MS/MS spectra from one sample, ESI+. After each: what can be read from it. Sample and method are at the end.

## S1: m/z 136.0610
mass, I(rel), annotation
82.0385, 4.1, 
92.0233, 20.9, C4H2N3+
109.0523, 5.6, 
119.0344, 100.0, C5H3N4+
120.0393, 11.0, 
136.0606, 43.7, precursor
-> The ion is C5H6N5+. Confidence 0.92. Eluted at 0.3 min.

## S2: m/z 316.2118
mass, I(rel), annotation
81.0686, 4.3, C6H9+
84.0752, 5.1, 
95.0868, 3.6, 
99.0442, 24.7, C5H7O2+
102.0910, 17.7, C5H12NO+
115.0388, 16.0, C5H7O3+
123.1149, 3.6, 
126.0563, 4.9, 
144.0650, 8.4, C6H10NO3+
149.0589, 21.7, C9H9O2+
158.0758, 3.9, 
159.0655, 55.6, 
160.0676, 6.4, 
176.0885, 10.3, 
202.1038, 3.7, 
216.1229, 100.0, C10H18NO4+
217.1242, 8.6, 
316.2119, 29.6, precursor
-> Ion C16H30NO5+, likely [M+H]+ of C16H29NO5; structure open. Confidence 0.95. Eluted at 1.5 min.
Ranked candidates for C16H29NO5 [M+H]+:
  0.62 COC(=O)CCC(=O)OCCN1C(C)(C)CC(O)CC1(C)C
  0.06 C=C(CC(=O)OC)OOCCN1C(C)(C)CC(O)CC1(C)C
  0.03 COC(=O)CCC(=O)OCCN1C(C)(C)CCC(O)C1(C)C
  0.29 other

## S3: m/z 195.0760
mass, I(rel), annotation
65.0389, 2.2, 
80.0489, 5.4, C5H6N+
92.0494, 10.4, C6H6N+
107.0599, 37.7, C6H7N2+
108.0632, 3.2, 
119.0354, 7.4, 
135.0547, 100.0, C7H7N2O+
136.0374, 3.1, 
136.0574, 9.9, 
137.0470, 2.7, 
-> Ion C9H11N2O3+, likely [M+H]+ of C9H10N2O3; structure open. Confidence 0.88. Eluted at 2.3 min.

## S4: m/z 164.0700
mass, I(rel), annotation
65.0369, 2.0, 
77.0374, 4.7, C6H5+
91.0537, 100.0, C7H7+
92.0573, 10.0, 
93.0698, 3.3, 
95.0478, 4.3, C6H7O+
103.0531, 11.0, C8H7+
104.0552, 2.6, 
105.0435, 14.4, 
107.0485, 19.4, C7H7O+
108.0529, 3.9, 
109.0628, 3.1, 
117.0560, 2.3, 
118.0648, 6.7, C8H8N+
119.0479, 10.2, C8H7O+
120.0531, 2.5, 
121.0636, 9.8, C8H9O+
136.0761, 5.0, 
-> The ion is C9H10NO2+. Confidence 0.92. Eluted at 2.6 min.

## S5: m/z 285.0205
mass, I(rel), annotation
81.0693, 7.3, 
92.0492, 67.1, C6H6N+
95.0859, 6.7, 
108.0435, 100.0, C6H6NO+
109.0455, 6.7, 
109.0652, 8.1, 
110.0598, 8.8, C6H8NO+
120.0537, 9.7, 
123.0771, 6.6, 
124.0415, 6.4, 
130.0152, 12.3, C4H5ClN3+
150.0928, 6.9, 
156.0102, 67.4, C6H6NO2S+
157.0146, 6.8, 
161.0165, 6.7, 
161.0936, 10.4, 
179.0277, 6.1, 
283.0605, 27.2, 
-> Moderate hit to Sulfachloropyridazine, Nc1ccc(S(=O)(=O)Nc2ccc(Cl)nn2)cc1; C10H9ClN4O2S as [M+H]+. The formula is firmer than the structure. Class: Benzenoids / Benzene and substituted derivatives. Eluted at 2.8 min.

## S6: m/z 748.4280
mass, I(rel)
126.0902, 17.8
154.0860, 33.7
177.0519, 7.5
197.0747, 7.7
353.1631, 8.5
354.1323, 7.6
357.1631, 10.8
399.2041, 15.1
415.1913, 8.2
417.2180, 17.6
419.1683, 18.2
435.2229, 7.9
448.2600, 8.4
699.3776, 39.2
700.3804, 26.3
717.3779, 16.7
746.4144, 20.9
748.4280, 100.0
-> No annotation. Eluted at 3.4 min.

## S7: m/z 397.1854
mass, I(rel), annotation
157.1003, 11.6, C12H13+
159.0804, 17.5, C11H11O+
171.1157, 10.5, C13H15+
173.0948, 13.8, C12H13O+
183.1165, 18.6, C14H15+
211.1110, 100.0, C15H15O+
212.1151, 19.0, 
213.0906, 14.8, C14H13O2+
213.1269, 36.5, C15H17O+
227.1426, 27.1, C16H19O+
229.1214, 16.4, C15H17O2+
237.1261, 10.4, C17H17O+
255.1374, 52.6, C17H19O2+
257.1531, 16.3, C17H21O2+
269.1529, 15.6, C18H21O2+
273.1475, 11.3, C17H21O3+
297.1472, 15.3, C19H21O3+
299.1631, 11.8, C19H23O3+
-> Ion C20H29O8+, likely [M+H]+ of C20H28O8; structure open. Confidence 0.99. Eluted at 3.4 min.

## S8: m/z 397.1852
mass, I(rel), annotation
157.1007, 11.4, C12H13+
159.0793, 14.7, C11H11O+
171.1163, 9.3, C13H15+
183.1163, 15.3, C14H15+
197.1339, 9.4, 
211.1112, 100.0, C15H15O+
212.1140, 18.9, 
213.0909, 11.4, C14H13O2+
213.1265, 32.6, C15H17O+
227.1424, 21.7, C16H19O+
229.1210, 10.3, C15H17O2+
239.1418, 11.5, C17H19O+
241.1577, 9.3, C17H21O+
255.1380, 58.3, 
257.1537, 13.4, 
269.1532, 19.6, C18H21O2+
273.1472, 13.8, C17H21O3+
299.1643, 10.3, 
-> Ion C20H29O8+, likely [M+H]+ of C20H28O8; structure open. Confidence 0.98. Eluted at 3.4 min.

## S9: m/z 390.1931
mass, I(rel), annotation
130.0641, 5.2, C9H8N+
162.0295, 3.7, C7H4N3O2+
163.0615, 3.7, 
165.0770, 5.0, C7H9N4O+
191.0558, 5.2, C8H7N4O2+
192.0632, 13.9, C8H8N4O2+•
193.0716, 100.0, C8H9N4O2+
194.0744, 11.2, 
198.1274, 13.3, C14H16N+
199.1299, 2.8, 
322.1302, 47.9, 
323.1333, 9.7, 
334.1322, 2.8, 
373.1176, 3.1, 
390.1930, 21.7, precursor
-> Roquefortine C, C22H23N5O2, [M+H]+, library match (level 2). SMILES C=CC(C)(C)C12CC3C(=O)NC(=Cc4c[nH]cn4)C(=O)N3C1Nc1ccccc12. (Organoheterocyclic compounds > Indoles and derivatives). Eluted at 3.5 min.

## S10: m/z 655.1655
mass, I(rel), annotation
183.0630, 53.0, 
193.0477, 58.0, C10H9O4+
453.0848, 35.2, C16H21O15+
455.0970, 33.5, C23H19O10+
499.1026, 34.3, C21H23O14+
507.0934, 86.8, 
508.0931, 29.3, 
549.1382, 34.7, C29H25O11+
559.1199, 68.7, C30H23O11+
560.1238, 30.0, 
575.1197, 37.1, 
577.1321, 100.0, C30H25O12+
578.1370, 29.2, 
587.1182, 25.2, C31H23O12+
603.1138, 34.5, 
605.1317, 25.0, 
637.1560, 68.2, 
655.1672, 25.9, precursor
-> Ion C32H31O15+, likely [M+H]+ of C32H30O15; structure open. Likely class: Benzopyrans. Confidence 0.95. Eluted at 4.1 min.

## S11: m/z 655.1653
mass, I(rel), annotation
151.0389, 14.4, C8H7O3+
169.0490, 13.8, C8H9O4+
183.0650, 20.2, C9H11O4+
193.0496, 22.2, 
377.0652, 41.2, C21H13O7+
455.0969, 100.0, C23H19O10+
456.1003, 16.4, 
519.1296, 14.7, 
547.1257, 11.8, 
559.1230, 12.6, C30H23O11+
561.1401, 23.9, 
577.1341, 35.6, 
578.1377, 13.1, 
579.1491, 25.1, C30H27O12+
595.1453, 25.3, 
597.1611, 27.6, 
605.1295, 21.6, 
655.1659, 14.6, precursor
-> The ion is C32H31O15+. Likely class: Benzopyrans. Confidence 0.94. Eluted at 4.2 min.

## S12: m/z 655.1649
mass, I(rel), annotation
183.0645, 29.8, C9H11O4+
193.0483, 41.4, C10H9O4+
209.0439, 100.0, C10H9O5+
453.0855, 25.5, C16H21O15+
455.0936, 25.5, C23H19O10+
471.0960, 77.3, 
499.1026, 34.2, C21H23O14+
539.0927, 28.4, C30H19O10+
547.1216, 21.6, C29H23O11+
549.1389, 37.7, C29H25O11+
559.1246, 43.6, 
575.1168, 24.3, C30H23O12+
577.1328, 79.9, C30H25O12+
578.1373, 31.4, 
603.1135, 41.0, 
605.1307, 21.9, 
635.1370, 32.3, 
637.1555, 46.5, 
-> Ion C32H31O15+, likely [M+H]+ of C32H30O15; structure open. Likely class: Benzopyrans. Confidence 0.95. Eluted at 4.3 min.

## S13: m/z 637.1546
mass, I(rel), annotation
123.0427, 24.4, 
151.0379, 27.0, C8H7O3+
169.0494, 46.5, C8H9O4+
179.0335, 29.3, C9H7O4+
183.0644, 40.6, C9H11O4+
193.0488, 100.0, C10H9O4+
209.0446, 28.9, 
217.0495, 31.8, C12H9O4+
261.0746, 21.3, C14H13O5+
307.0966, 31.2, 
437.0868, 26.5, 
455.0968, 23.1, C23H19O10+
561.1400, 49.0, 
579.1501, 64.4, 
580.1569, 19.2, C30H28O12+•
589.1326, 19.8, C31H25O12+
603.1484, 22.9, 
621.1599, 18.4, 
-> The ion is C32H29O14+. Confidence 0.95. Eluted at 4.3 min.

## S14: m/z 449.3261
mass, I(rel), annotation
121.1001, 11.2, C9H13+
143.0844, 6.3, C11H11+
145.0999, 12.4, C11H13+
147.1158, 11.5, C11H15+
157.1008, 12.8, C12H13+
159.1157, 17.2, C12H15+
175.1109, 21.4, C12H15O+
253.1944, 76.8, 
254.1980, 14.9, 
271.2052, 100.0, C19H27O+
272.2084, 20.5, 
283.2424, 4.2, 
289.2159, 35.1, C19H29O2+
290.2187, 8.7, 
373.2738, 7.7, 
431.3148, 21.7, C27H43O4+
432.3225, 4.7, 
449.3259, 5.8, precursor
-> Ion C27H45O5+, likely [M+H]+ of C27H44O5; structure open. Likely class: Steroids and steroid derivatives. Confidence 0.96. Eluted at 4.3 min.

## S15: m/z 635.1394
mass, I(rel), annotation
123.0434, 15.1, 
169.0490, 19.3, C8H9O4+
183.0643, 24.5, C9H11O4+
193.0482, 20.1, C10H9O4+
209.0437, 39.1, C10H9O5+
377.0663, 28.4, 
455.1009, 32.1, 
469.1011, 17.4, 
483.1077, 40.4, 
501.1188, 28.9, 
502.1257, 63.2, C28H22O9+•
511.1021, 38.8, C29H19O9+
543.1274, 26.9, C30H23O10+
561.1379, 100.0, C30H25O11+
571.1243, 13.6, 
579.1487, 30.7, C30H27O12+
589.1338, 53.3, C31H25O12+
621.1627, 28.3, 
-> The ion is C32H27O14+. Confidence 0.99. Eluted at 4.4 min.

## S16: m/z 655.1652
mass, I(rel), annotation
123.0418, 31.8, 
151.0373, 29.5, C8H7O3+
169.0487, 35.5, C8H9O4+
183.0643, 58.6, C9H11O4+
193.0499, 31.5, 
209.0447, 32.6, 
377.0660, 46.3, 
393.0596, 25.4, C21H13O8+
471.0919, 51.1, C23H19O11+
501.1158, 28.7, C28H21O9+
559.1196, 40.2, C30H23O11+
561.1414, 48.0, 
577.1326, 100.0, C30H25O12+
595.1454, 71.8, 
597.1592, 27.8, C30H29O13+
603.1150, 27.7, 
605.1286, 32.2, C31H25O13+
655.1657, 42.9, precursor
-> Ion C32H31O15+, likely [M+H]+ of C32H30O15; structure open. Likely class: Benzopyrans. Confidence 0.97. Eluted at 4.5 min.

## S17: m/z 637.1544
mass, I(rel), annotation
123.0433, 19.6, 
151.0373, 30.3, C8H7O3+
169.0485, 21.9, C8H9O4+
183.0654, 50.7, 
193.0484, 41.6, C10H9O4+
209.0439, 81.4, C10H9O5+
377.0668, 55.5, 
453.0814, 22.0, C23H17O10+
455.0977, 43.1, 
483.1078, 20.3, C21H23O13+
501.1171, 26.8, C28H21O9+
559.1264, 26.7, 
561.1384, 100.0, C30H25O11+
562.1432, 26.6, 
579.1494, 65.1, C30H27O12+
587.1172, 19.7, C31H23O12+
589.1359, 37.3, 
637.1512, 22.1, precursor
-> Ion C32H29O14+, likely [M+H]+ of C32H28O14; structure open. Confidence 0.96. Eluted at 4.6 min.

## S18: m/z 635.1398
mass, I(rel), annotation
169.0485, 14.8, C8H9O4+
177.0179, 13.0, C9H5O4+
183.0644, 18.9, C9H11O4+
193.0502, 14.3, 
209.0439, 100.0, C10H9O5+
377.0654, 61.1, C21H13O7+
378.0705, 12.7, 
405.0609, 17.6, 
437.0852, 16.6, C23H17O9+
455.0989, 21.3, 
501.1199, 16.1, 
527.0959, 14.6, C29H19O10+
545.1075, 13.7, C29H21O11+
547.1220, 13.0, C29H23O11+
561.1394, 36.9, 
575.1172, 12.2, C30H23O12+
579.1498, 56.7, 
589.1343, 16.6, 
-> Ion C32H27O14+, likely [M+H]+ of C32H26O14; structure open. Confidence 0.96. Eluted at 4.8 min.

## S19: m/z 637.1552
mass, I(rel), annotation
151.0379, 18.0, C8H7O3+
169.0487, 14.5, C8H9O4+
183.0645, 27.0, C9H11O4+
193.0490, 22.2, C10H9O4+
377.0649, 12.8, C21H13O7+
453.0818, 24.0, 
471.1074, 15.7, 
499.1015, 28.6, C28H19O9+
500.1083, 15.1, C28H20O9+•
527.0967, 16.7, C29H19O10+
545.1075, 22.5, C29H21O11+
559.1233, 100.0, C30H23O11+
560.1274, 32.9, 
577.1337, 49.6, C30H25O12+
578.1384, 18.4, 
587.1183, 32.6, 
619.1454, 17.5, 
637.1556, 51.1, precursor
-> Ion C32H29O14+, likely [M+H]+ of C32H28O14; structure open. Confidence 0.99. Eluted at 5.0 min.

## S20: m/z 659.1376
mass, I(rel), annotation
121.0607, 4.2, C6H10NaO+
123.0414, 10.2, 
137.0544, 5.9, 
181.0846, 4.9, C10H13O3+
195.0978, 5.6, C9H16NaO3+
207.1005, 3.3, C12H15O3+
255.1202, 4.3, C13H19O5+
269.1378, 3.4, 
281.1361, 3.4, 
582.1129, 3.8, 
598.1069, 8.2, 
599.1135, 14.1, C30H24NaO12+
600.1192, 15.4, C30H25NaO12+•
601.1320, 4.9, C32H25O12+
627.1080, 4.6, C31H24NaO13+
641.1329, 6.0, 
657.1284, 4.9, 
659.1363, 100.0, precursor
-> Ion C32H28NaO14+, likely [M+Na]+ of C32H28O14; structure open. Likely class: Benzopyrans. This ion alone may not settle the call. Confidence 0.93. Eluted at 5.0 min.

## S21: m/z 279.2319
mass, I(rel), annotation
67.0544, 29.9, C5H7+
79.0534, 19.7, C6H7+
81.0701, 93.8, C6H9+
91.0530, 11.2, C7H7+
93.0685, 19.6, C7H9+
95.0850, 100.0, C7H11+
97.0634, 9.8, C6H9O+
107.0842, 21.0, C8H11+
109.1014, 22.9, C8H13+
121.1004, 13.6, C9H13+
123.0792, 14.2, C8H11O+
123.1155, 13.6, C9H15+
131.0829, 20.8, 
133.1005, 16.4, C10H13+
135.1163, 13.4, C10H15+
145.1027, 11.8, 
149.1306, 16.2, 
224.1242, 9.5, 
-> The ion is C18H31O2+. Likely class: Fatty Acyls. Confidence 1.00. Eluted at 5.0 min.

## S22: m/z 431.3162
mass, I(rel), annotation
97.0642, 14.6, C6H9O+
109.0652, 19.0, 
121.1019, 12.5, 
123.0786, 10.7, 
147.1165, 15.8, C11H15+
157.0986, 19.3, 
161.1304, 18.6, 
173.1292, 14.0, 
253.1932, 50.8, C19H25+
254.1967, 12.4, 
255.2085, 16.3, C19H27+
269.1881, 13.9, C19H25O+
270.1895, 17.5, 
271.2052, 100.0, C19H27O+
272.2099, 18.4, 
273.2184, 10.9, C19H29O+
289.2141, 10.7, C19H29O2+
429.2978, 16.5, 
-> The ion is C27H43O4+. Confidence 0.97. Eluted at 5.2 min.

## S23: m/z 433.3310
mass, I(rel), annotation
107.0852, 3.2, 
113.0590, 4.9, C6H9O2+
135.1165, 3.4, 
147.1156, 9.7, C11H15+
159.1163, 8.1, C12H15+
161.1317, 37.5, C12H17+
162.1356, 3.3, 
173.1313, 5.5, C13H17+
255.2105, 62.4, C19H27+
256.2135, 11.9, 
271.2055, 31.6, C19H27O+
272.2098, 7.1, 
273.2209, 100.0, C19H29O+
274.2252, 20.8, 
357.2771, 4.8, C24H37O2+
413.3052, 3.7, 
415.3203, 14.2, C27H43O3+
433.3314, 5.8, precursor
-> The ion is C27H45O4+. Confidence 1.00. Eluted at 5.3 min.

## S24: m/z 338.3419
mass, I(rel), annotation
83.0848, 67.2, C6H11+
95.0851, 50.1, C7H11+
97.0639, 33.3, C6H9O+
97.1007, 57.2, C7H13+
100.0751, 44.5, C5H10NO+
107.0847, 45.6, C8H11+
109.1002, 35.8, C8H13+
111.0796, 41.9, C7H11O+
111.1161, 33.4, C8H15+
114.0910, 43.8, C6H12NO+
121.1005, 54.2, C9H13+
128.1062, 34.9, C7H14NO+
135.1160, 79.0, C10H15+
149.1318, 69.4, C11H17+
163.1475, 35.0, C12H19+
303.3050, 51.4, 
321.3160, 40.2, 
338.3418, 100.0, precursor
-> The ion is C22H44NO+. Confidence 1.00. Eluted at 6.8 min.

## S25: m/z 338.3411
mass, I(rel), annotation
81.0696, 43.6, C6H9+
83.0857, 98.3, C6H11+
93.0690, 59.3, C7H9+
95.0853, 65.5, C7H11+
97.0632, 41.8, C6H9O+
97.1010, 100.0, C7H13+
100.0757, 58.7, C5H10NO+
107.0847, 56.9, C8H11+
109.1004, 41.7, C8H13+
111.0795, 43.3, C7H11O+
111.1167, 38.2, C8H15+
114.0901, 49.3, C6H12NO+
121.1004, 65.1, C9H13+
128.1060, 42.7, C7H14NO+
135.1163, 81.1, C10H15+
149.1318, 55.6, C11H17+
321.3166, 54.4, 
338.3416, 82.7, precursor
-> The ion is C22H44NO+. Likely class: Fatty Acyls. Confidence 1.00. Eluted at 6.9 min.

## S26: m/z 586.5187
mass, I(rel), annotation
306.2787, 100.0, C20H36NO+
307.2808, 21.9, 
308.2835, 2.8, 
324.2889, 19.1, C20H38NO2+
325.2928, 4.1, 
-> Ion C38H68NO3+, likely [M+H]+ of C38H67NO3; structure open. Confidence 0.94. Eluted at 8.2 min.
Ranked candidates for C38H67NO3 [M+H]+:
  0.18 CCCCCC=CCC=CCCCCCCCC(=O)NCCOC(=O)CCCCCCCC=CCC=CCCCCC (in silico)
  0.04 CCCCCC=CCC=CCCCCCCCC(=O)N(CCO)C(=O)CCCCCCCC=CCC=CCCCCC
  0.78 other

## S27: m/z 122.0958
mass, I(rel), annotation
77.0361, 3.3, 
79.0535, 18.8, C6H7+
81.0677, 4.6, 
105.0434, 5.2, 
106.0639, 28.8, C7H8N+
107.0720, 26.6, C7H9N+•
108.0740, 2.6, 
120.0774, 6.6, 
122.0956, 100.0, precursor
-> Ion C8H12N+, likely [M+H]+ of C8H11N; structure open. Confidence 0.89. Eluted at 8.5 min.
Ranked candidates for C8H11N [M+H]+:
  0.21 2,4,6-Trimethylpyridine, Cc1cc(C)nc(C)c1
  0.04 3,5-Xylidine, Cc1cc(C)cc(N)c1
  0.03 2,3-Xylidine, Cc1cccc(N)c1C
  0.03 2,4-Dimethylaniline, Cc1ccc(N)c(C)c1
  0.69 other

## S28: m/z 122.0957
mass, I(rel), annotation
77.0377, 4.8, C6H5+
79.0532, 11.5, C6H7+
80.0596, 1.9, 
81.0687, 2.1, C6H9+
94.0619, 2.2, 
95.0497, 4.2, 
105.0444, 4.8, 
106.0645, 25.8, C7H8N+
107.0718, 16.8, C7H9N+•
108.0728, 4.2, 
120.0808, 14.7, 
122.0955, 100.0, precursor
-> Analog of 3,5-Dimethylpyridine (Cc1cncc(C)c1); mass difference +14.0157, +CH2. That gives C8H11N ([M+H]+). Suggests one more CH2 (methylated form or homolog). Treat the relationship as a lead only. Eluted at 8.5 min.

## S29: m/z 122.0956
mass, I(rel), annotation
77.0387, 8.1, C6H5+
79.0573, 7.9, 
80.0477, 5.2, 
106.0643, 44.1, C7H8N+
107.0717, 32.2, C7H9N+•
108.0754, 3.9, 
120.0801, 8.4, 
122.0956, 100.0, precursor
-> Ion C8H12N+, likely [M+H]+ of C8H11N; structure open. Confidence 0.88. Eluted at 8.6 min.
Ranked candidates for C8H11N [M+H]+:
  0.21 2,4,6-Trimethylpyridine, Cc1cc(C)nc(C)c1
  0.04 3,5-Xylidine, Cc1cc(C)cc(N)c1
  0.03 2,3-Xylidine, Cc1cccc(N)c1C
  0.03 2,4-Dimethylaniline, Cc1ccc(N)c(C)c1
  0.69 other

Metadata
Sample origin: Penicillium philippinense
Instrument: impact HD
Preparation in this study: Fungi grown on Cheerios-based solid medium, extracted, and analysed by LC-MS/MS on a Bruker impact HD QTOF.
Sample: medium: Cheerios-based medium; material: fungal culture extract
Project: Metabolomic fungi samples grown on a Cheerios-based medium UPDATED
